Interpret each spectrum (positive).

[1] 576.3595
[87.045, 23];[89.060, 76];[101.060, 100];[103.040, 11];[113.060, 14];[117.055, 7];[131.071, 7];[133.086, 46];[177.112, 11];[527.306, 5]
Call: C25H54NO13+; most likely C25H50O13 as [M+NH4]+. No structure assigned. Estimated probability 0.98. Observed at 222 s.
Structure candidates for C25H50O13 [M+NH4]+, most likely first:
  7% COC(=O)CCCOCCOCCOCCOCCOCCOCCOCCOCCOCCOCCO (in silico)
  5% CCOC(=O)CCOCCOCCOCCOCCOCCOCCOCCOCCOCCOCCO
  3% COCCOCCOCCOCCOCCOCCOCCOCCOCCOCCOCCC(=O)OC
  85% something else
Fragment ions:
  527.306 = C24H47O12+ loss of CH7NO
  177.112 = C8H17O4+
  133.086 = C6H13O3+
  131.071 = C6H11O3+
  117.055 = C5H9O3+
  113.060 = C6H9O2+
  103.040 = C4H7O3+
  101.060 = C5H9O2+
  89.060 = C4H9O2+
  87.045 = C4H7O2+

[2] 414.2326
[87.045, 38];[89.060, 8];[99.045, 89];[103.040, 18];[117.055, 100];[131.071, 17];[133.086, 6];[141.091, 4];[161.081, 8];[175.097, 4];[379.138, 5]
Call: C17H36NO10+; most likely C17H32O10 as [M+NH4]+. No structure assigned. Class: Carboxylic acids and derivatives. Estimated probability 0.96. Observed at 222 s.
Structure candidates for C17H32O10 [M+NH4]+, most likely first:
  22% COC(=O)CCOCCOCCOCCOCCOCCOCCC(=O)O
  10% COC(=O)CCOCCOCCOCCOCCOCCOCC(=O)OC
  68% something else
Fragment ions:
  175.097 = C8H15O4+
  161.081 = C7H13O4+
  141.091 = C8H13O2+
  133.086 = C6H13O3+
  131.071 = C6H11O3+
  117.055 = C5H9O3+
  103.040 = C4H7O3+
  99.045 = C5H7O2+
  89.060 = C4H9O2+
  87.045 = C4H7O2+

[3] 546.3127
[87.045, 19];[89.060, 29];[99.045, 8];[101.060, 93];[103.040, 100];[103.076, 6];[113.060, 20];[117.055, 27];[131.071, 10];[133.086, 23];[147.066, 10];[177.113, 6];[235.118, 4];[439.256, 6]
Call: C23H48NO13+; most likely C23H44O13 as [M+NH4]+. No structure assigned. Class: Carboxylic acids and derivatives. Estimated probability 0.99. Observed at 223 s.
Fragment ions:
  439.256 = C20H39O10+
  235.118 = C10H19O6+
  177.113 = C8H17O4+
  147.066 = C6H11O4+
  133.086 = C6H13O3+
  131.071 = C6H11O3+
  117.055 = C5H9O3+
  113.060 = C6H9O2+
  103.076 = C5H11O2+
  103.040 = C4H7O3+
  101.060 = C5H9O2+
  99.045 = C5H7O2+
  89.060 = C4H9O2+
  87.045 = C4H7O2+

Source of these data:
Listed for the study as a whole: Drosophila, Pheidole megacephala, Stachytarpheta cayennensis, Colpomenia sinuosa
Mass spectrometer: Q Exactive
Sample metadata: extract: methanol (100%); material: seawater dissolved organic matter; method: C18 reverse phase, positive mode, Q Exactive; latitude and longitude as deposited: 21.63 N, 158.04 W
Data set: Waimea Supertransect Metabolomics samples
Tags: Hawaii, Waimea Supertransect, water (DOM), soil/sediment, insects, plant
